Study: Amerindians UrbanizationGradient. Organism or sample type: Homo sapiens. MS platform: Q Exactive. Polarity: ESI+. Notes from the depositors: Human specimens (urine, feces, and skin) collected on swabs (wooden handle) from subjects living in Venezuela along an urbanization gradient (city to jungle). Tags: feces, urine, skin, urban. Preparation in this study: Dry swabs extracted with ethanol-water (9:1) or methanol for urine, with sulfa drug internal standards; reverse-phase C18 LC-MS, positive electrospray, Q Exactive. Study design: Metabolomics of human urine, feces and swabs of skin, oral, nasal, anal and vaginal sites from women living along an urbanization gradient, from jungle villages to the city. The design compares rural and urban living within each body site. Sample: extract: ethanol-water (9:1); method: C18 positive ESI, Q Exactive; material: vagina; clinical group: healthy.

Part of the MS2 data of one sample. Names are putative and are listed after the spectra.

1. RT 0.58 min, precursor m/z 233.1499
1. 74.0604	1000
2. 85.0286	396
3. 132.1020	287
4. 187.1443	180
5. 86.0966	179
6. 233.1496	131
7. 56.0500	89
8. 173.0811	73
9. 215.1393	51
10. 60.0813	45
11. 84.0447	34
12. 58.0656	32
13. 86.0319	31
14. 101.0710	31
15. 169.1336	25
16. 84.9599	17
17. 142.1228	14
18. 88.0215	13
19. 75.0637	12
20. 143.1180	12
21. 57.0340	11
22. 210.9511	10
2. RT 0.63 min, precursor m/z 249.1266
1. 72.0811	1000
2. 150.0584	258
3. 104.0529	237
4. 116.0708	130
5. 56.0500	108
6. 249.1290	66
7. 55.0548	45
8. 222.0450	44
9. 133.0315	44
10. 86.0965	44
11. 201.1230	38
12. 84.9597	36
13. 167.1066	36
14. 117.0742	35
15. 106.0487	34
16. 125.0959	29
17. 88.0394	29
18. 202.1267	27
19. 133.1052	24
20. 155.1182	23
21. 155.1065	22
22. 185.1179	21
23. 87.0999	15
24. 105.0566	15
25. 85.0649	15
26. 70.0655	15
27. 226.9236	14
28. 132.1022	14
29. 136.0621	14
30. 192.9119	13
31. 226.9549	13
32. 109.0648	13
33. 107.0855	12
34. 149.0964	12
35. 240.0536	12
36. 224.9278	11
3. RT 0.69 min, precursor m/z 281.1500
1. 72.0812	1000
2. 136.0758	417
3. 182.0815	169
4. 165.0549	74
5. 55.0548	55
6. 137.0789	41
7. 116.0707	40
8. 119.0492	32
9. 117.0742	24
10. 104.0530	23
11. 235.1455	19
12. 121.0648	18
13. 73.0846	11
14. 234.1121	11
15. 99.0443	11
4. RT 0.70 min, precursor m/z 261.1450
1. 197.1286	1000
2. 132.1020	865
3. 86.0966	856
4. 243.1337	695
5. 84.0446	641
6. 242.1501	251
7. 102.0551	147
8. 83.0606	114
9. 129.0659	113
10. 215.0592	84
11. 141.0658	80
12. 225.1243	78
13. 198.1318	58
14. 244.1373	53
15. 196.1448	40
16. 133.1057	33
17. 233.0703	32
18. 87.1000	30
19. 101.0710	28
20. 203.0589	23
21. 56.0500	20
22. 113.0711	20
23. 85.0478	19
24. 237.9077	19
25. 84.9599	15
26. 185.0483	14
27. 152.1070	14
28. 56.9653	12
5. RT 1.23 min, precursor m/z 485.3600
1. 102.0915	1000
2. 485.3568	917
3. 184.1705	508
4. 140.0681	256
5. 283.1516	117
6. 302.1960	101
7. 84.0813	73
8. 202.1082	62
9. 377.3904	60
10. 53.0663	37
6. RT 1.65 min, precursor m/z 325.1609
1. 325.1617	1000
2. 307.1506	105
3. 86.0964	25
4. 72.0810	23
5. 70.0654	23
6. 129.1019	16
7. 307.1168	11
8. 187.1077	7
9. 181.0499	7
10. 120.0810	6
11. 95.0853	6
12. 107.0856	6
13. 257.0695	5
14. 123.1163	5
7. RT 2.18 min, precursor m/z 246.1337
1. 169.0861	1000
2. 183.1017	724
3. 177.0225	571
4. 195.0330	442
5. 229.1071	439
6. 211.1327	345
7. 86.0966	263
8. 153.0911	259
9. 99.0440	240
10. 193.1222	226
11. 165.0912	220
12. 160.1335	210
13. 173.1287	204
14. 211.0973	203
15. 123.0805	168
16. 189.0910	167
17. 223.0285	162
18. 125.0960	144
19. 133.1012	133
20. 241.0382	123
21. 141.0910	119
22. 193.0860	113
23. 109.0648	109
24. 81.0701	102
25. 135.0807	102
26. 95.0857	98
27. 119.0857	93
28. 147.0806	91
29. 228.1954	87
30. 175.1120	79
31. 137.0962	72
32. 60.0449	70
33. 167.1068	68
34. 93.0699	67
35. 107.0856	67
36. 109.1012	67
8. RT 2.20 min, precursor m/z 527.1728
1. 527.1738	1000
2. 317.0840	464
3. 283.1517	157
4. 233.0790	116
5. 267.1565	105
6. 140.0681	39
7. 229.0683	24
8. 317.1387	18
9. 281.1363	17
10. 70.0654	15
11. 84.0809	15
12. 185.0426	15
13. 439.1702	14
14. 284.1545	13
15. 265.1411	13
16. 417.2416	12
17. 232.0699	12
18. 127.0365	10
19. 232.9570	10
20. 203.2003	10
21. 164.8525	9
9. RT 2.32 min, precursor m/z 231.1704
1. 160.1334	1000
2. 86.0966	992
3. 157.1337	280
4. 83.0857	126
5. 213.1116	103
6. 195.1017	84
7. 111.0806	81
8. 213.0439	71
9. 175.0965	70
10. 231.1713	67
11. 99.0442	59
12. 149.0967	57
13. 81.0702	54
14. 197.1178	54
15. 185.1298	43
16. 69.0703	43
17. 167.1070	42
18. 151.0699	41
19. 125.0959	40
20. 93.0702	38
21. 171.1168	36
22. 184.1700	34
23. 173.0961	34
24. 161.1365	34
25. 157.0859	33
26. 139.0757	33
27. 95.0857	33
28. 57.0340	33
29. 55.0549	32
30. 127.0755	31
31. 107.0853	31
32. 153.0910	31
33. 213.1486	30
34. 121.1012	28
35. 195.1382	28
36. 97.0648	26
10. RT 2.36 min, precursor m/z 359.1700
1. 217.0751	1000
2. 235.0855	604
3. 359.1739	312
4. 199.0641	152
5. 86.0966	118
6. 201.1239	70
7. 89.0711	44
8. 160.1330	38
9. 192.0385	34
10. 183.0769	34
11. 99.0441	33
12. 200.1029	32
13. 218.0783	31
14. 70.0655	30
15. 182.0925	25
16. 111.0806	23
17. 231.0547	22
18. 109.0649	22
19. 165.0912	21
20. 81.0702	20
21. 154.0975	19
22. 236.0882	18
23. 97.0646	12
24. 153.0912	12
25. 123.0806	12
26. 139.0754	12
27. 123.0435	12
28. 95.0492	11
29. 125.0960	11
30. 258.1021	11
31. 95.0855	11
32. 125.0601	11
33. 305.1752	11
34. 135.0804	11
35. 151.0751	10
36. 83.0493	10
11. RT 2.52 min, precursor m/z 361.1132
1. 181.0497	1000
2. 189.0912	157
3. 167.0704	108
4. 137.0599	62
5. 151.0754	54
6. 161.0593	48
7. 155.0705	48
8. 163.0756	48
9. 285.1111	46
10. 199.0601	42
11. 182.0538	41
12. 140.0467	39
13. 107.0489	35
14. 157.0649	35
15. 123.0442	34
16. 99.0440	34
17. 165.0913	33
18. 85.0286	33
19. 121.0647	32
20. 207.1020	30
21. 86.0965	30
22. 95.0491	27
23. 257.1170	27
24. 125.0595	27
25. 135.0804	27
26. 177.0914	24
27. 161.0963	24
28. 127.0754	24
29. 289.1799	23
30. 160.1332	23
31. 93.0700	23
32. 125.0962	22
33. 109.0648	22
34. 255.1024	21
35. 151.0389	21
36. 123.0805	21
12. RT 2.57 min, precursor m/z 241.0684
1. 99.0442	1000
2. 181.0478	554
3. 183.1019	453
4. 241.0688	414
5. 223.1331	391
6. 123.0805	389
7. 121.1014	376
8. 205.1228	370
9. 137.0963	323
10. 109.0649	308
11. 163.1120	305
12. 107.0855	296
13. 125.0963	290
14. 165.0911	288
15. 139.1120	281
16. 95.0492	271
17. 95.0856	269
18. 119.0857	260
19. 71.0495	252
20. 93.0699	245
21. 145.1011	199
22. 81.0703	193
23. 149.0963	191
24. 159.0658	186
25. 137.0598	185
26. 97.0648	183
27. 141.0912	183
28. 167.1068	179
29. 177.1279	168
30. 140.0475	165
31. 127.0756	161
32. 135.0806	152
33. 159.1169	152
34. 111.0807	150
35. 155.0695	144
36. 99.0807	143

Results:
1 (233.1499): Likely formula C10H20N2O4 ([M+H]+, ion C10H21N2O4+). Class: Carboxylic acids and derivatives.
2 (249.1266): Likely formula C10H20N2O3S ([M+H]+, ion C10H21N2O3S+). Class: Carboxylic acids and derivatives.
3 (281.1500): Main product ions: 182.0815 C9H12NO3+, 136.0758 C8H10NO+, 72.0812 C4H10N+. [M+H]+, C14H20N2O4, CC(C)C(N)C(=O)NC(Cc1ccc(O)cc1)C(=O)O, Val-Tyr [level 2]. Compound class: Organic acids and derivatives > Carboxylic acids and derivatives.
4 (261.1450): Fragment formulas: 197.1286 C10H17N2O2+, 132.1020 C6H14NO2+, 86.0966 C5H12N+. Likely formula C11H20N2O5 ([M+H]+, ion C11H21N2O5+). Class: Carboxylic acids and derivatives.
Ranked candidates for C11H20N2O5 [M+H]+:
- glutamylisoleucine, CCC(C)C(NC(=O)C(N)CCC(=O)O)C(=O)O 43%
- Glu-Leu, CC(C)CC(NC(=O)C(N)CCC(=O)O)C(=O)O 3%
- gamma-Glu-Ile, CCC(C)C(NC(=O)CCC(N)C(=O)O)C(=O)O 3%
- other 51%
5 (485.3600): Likely formula C26H48N2O6 ([M+H]+, ion C26H49N2O6+).
Ranked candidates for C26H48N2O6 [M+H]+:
- CC1(C)CC(OC(=O)CCC(=O)OC2CC(C)(C)N(CCO)C(C)(C)C2)CC(C)(C)N1CCO 49%
- CCON1C(C)(C)CC(OC(=O)CCC(=O)OC2CC(C)(C)N(OCC)C(C)(C)C2)CC1(C)C 5%
- other 46%
6 (325.1609): Best formula C12H24N2O8 as [M+H]+; not identified further.
7 (246.1337): The ion is C11H20NO5+.
8 (527.1728): Likely formula C22H32O13 ([M+Na]+, ion C22H32NaO13+).
9 (231.1704): Likely formula C11H22N2O3 ([M+H]+, ion C11H23N2O3+). Class: Carboxylic acids and derivatives.
Ranked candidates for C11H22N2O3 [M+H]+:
- CCOC(=O)C(CC(C)C)NC(=O)C(C)N 30%
- ethyl 2-[[(2S)-2-aminopropanoyl]amino]-3-methylpentanoate, CCOC(=O)C(NC(=O)C(C)N)C(C)CC 15%
- other 55%
10 (359.1700): Unassigned.
11 (361.1132): Likely formula C15H20O10 ([M+H]+, ion C15H21O10+).
Ranked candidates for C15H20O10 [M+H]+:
- COc1cc(C(=O)OCC2OC(O)C(O)C(O)C2O)cc(OC)c1O 29%
- Benzoic acid + 1O, 2MeO, O-Hex, COc1cc(C(=O)OC2OC(CO)C(O)C(O)C2O)cc(OC)c1O 3%
- syringoylglucose, COc1cc(C(=O)C(=O)C(O)C(O)C(O)C(O)CO)cc(OC)c1O 3%
- other 65%
12 (241.0684): Likely formula C9H14O6 ([M+Na]+, ion C9H14NaO6+).
